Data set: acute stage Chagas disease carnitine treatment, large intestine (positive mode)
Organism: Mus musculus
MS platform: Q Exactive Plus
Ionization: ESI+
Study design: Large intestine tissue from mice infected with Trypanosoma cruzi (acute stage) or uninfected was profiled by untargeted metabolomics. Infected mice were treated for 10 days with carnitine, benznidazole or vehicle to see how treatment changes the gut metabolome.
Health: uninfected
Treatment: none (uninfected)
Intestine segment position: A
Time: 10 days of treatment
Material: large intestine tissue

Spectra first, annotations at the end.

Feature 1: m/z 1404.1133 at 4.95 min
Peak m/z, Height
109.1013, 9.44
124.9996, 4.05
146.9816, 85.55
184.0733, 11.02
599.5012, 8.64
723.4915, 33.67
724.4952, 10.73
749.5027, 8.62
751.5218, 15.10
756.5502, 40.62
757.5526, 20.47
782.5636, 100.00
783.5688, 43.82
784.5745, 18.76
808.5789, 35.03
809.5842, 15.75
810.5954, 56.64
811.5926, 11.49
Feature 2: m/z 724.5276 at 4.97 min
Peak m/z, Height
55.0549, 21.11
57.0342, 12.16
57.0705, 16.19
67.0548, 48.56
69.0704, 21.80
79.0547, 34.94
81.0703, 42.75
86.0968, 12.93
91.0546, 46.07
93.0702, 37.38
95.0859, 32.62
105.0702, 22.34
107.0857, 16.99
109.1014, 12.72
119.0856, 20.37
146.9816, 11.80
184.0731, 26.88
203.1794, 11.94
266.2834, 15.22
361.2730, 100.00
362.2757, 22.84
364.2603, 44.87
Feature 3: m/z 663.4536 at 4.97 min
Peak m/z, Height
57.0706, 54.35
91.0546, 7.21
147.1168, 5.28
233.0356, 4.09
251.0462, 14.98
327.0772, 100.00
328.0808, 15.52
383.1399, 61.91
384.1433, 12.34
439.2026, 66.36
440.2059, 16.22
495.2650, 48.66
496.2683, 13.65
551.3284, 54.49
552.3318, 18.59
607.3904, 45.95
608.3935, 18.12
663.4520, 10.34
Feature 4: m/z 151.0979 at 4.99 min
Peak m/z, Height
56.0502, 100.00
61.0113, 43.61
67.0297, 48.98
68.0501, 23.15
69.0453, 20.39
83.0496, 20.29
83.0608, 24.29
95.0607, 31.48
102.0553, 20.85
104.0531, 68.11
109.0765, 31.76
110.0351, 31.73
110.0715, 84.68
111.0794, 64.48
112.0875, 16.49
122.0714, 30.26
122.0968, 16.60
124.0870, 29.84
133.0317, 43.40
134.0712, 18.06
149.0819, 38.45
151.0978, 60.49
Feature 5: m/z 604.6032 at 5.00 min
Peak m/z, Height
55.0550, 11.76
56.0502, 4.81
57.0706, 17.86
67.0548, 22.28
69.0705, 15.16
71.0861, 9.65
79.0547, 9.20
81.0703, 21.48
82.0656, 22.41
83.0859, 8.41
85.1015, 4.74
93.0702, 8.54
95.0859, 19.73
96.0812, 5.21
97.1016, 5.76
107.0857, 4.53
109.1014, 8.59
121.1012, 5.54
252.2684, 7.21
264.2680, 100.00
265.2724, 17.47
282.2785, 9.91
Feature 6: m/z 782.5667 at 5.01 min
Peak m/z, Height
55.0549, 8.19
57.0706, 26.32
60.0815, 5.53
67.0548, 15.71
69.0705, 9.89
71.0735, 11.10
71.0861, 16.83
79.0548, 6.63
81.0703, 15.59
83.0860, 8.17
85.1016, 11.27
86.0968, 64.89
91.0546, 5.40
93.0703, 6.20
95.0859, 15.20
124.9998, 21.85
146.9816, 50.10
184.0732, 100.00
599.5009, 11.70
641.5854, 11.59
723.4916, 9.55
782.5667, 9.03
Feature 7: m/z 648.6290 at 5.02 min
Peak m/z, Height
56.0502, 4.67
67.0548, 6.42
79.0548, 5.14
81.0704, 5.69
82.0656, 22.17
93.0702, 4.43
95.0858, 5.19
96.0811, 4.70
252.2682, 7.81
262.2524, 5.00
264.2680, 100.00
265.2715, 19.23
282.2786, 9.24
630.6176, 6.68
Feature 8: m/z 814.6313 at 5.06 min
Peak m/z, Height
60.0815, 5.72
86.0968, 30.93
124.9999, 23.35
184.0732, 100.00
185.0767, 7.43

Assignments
1 (1404.1133): No annotation.
2 (724.5276): The ion is C41H75NO7P+. Class: Glycerophospholipids. Estimated probability 1.00.
Assigned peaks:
55.0549 = C4H7+
57.0342 = C3H5O+
57.0705 = C4H9+
67.0548 = C5H7+
69.0704 = C5H9+
79.0547 = C6H7+
81.0703 = C6H9+
86.0968 = C5H12N+
91.0546 = C7H7+
93.0702 = C7H9+
95.0859 = C7H11+
105.0702 = C8H9+
107.0857 = C8H11+
109.1014 = C8H13+
119.0856 = C9H11+
184.0731 = C5H15NO4P+
203.1794 = C15H23+
361.2730 = C23H37O3+
364.2603 = C18H39NO4P+
3 (663.4536): Tentative: Tris(2,4-di-tert-butylphenyl)phosphate (C42H63O4P, [M+H]+), CC(C)(C)c1ccc(OP(=O)(Oc2ccc(C(C)(C)C)cc2C(C)(C)C)Oc2ccc(C(C)(C)C)cc2C(C)(C)C)c(C(C)(C)C)c1, or a close isomer.
Assigned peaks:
327.0772 = C18H16O4P+
383.1399 = C22H24O4P+
439.2026 = C26H32O4P+
495.2650 = C30H40O4P+
551.3284 = C34H48O4P+
607.3904 = C38H56O4P+ loss of C4H8
663.4520 = precursor
4 (151.0979): The ion is C7H11N4+. Estimated probability 0.92.
Assigned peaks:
56.0502 = C3H6N+ loss of C4H5N3
67.0297 = C3H3N2+ loss of C4H8N2
68.0501 = C4H6N+ loss of C3H5N3
69.0453 = C3H5N2+ loss of C4H6N2
83.0608 = C4H7N2+ loss of C3H4N2
95.0607 = C5H7N2+ loss of C2H4N2
109.0765 = C6H9N2+ loss of CH2N2
110.0715 = C5H8N3+ loss of C2H3N
112.0875 = C5H10N3+ loss of C2HN
122.0714 = C6H8N3+ loss of CH3N
124.0870 = C6H10N3+ loss of HCN
134.0712 = C7H8N3+ loss of NH3
151.0978 = precursor
5 (604.6032): Level 3: Cer 18:1;O2/22:0 | C40H79NO3 | [M+H-H2O]+. Double-bond positions are not determined.
Assigned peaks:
55.0550 = C4H7+
56.0502 = C3H6N+
57.0706 = C4H9+
67.0548 = C5H7+
69.0705 = C5H9+
71.0861 = C5H11+
79.0547 = C6H7+
81.0703 = C6H9+
82.0656 = C5H8N+
83.0859 = C6H11+
85.1015 = C6H13+
93.0702 = C7H9+
95.0859 = C7H11+
96.0812 = C6H10N+
97.1016 = C7H13+
107.0857 = C8H11+
109.1014 = C8H13+
121.1012 = C9H13+
252.2684 = C17H34N+
264.2680 = C18H34N+
282.2785 = C18H36NO+
6 (782.5667): The ion is C42H82NNaO8P+. Class: Glycerophospholipids. Estimated probability 0.95.
Assigned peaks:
55.0549 = C4H7+
57.0706 = C4H9+
60.0815 = C3H10N+
67.0548 = C5H7+
69.0705 = C5H9+
71.0861 = C5H11+
79.0548 = C6H7+
81.0703 = C6H9+
83.0860 = C6H11+
85.1016 = C6H13+
86.0968 = C5H12N+
91.0546 = C7H7+
93.0703 = C7H9+
95.0859 = C7H11+
146.9816 = C2H5NaO4P+
599.5009 = C37H68NaO4+
641.5854 = C41H78NaO3+
723.4916 = C39H73NaO8P+ loss of C3H9N
782.5667 = precursor
7 (648.6290): Level 3: Cer 18:1;O2/24:1 | C42H81NO3 | [M+H]+. Double-bond positions are not determined.
Assigned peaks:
56.0502 = C3H6N+
67.0548 = C5H7+
79.0548 = C6H7+
81.0704 = C6H9+
82.0656 = C5H8N+
93.0702 = C7H9+
95.0858 = C7H11+
96.0811 = C6H10N+
252.2682 = C17H34N+
262.2524 = C18H32N+
264.2680 = C18H34N+
282.2786 = C18H36NO+
630.6176 = C42H80NO2+ loss of H2O
8 (814.6313): PC 38:2, C46H88NO8P, [M+H]+; phosphatidylcholine by its class-specific fragments. Only the total of carbons and double bonds is known.
Assigned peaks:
60.0815 = C3H10N+
86.0968 = C5H12N+
124.9999 = C2H6O4P+
184.0732 = C5H15NO4P+
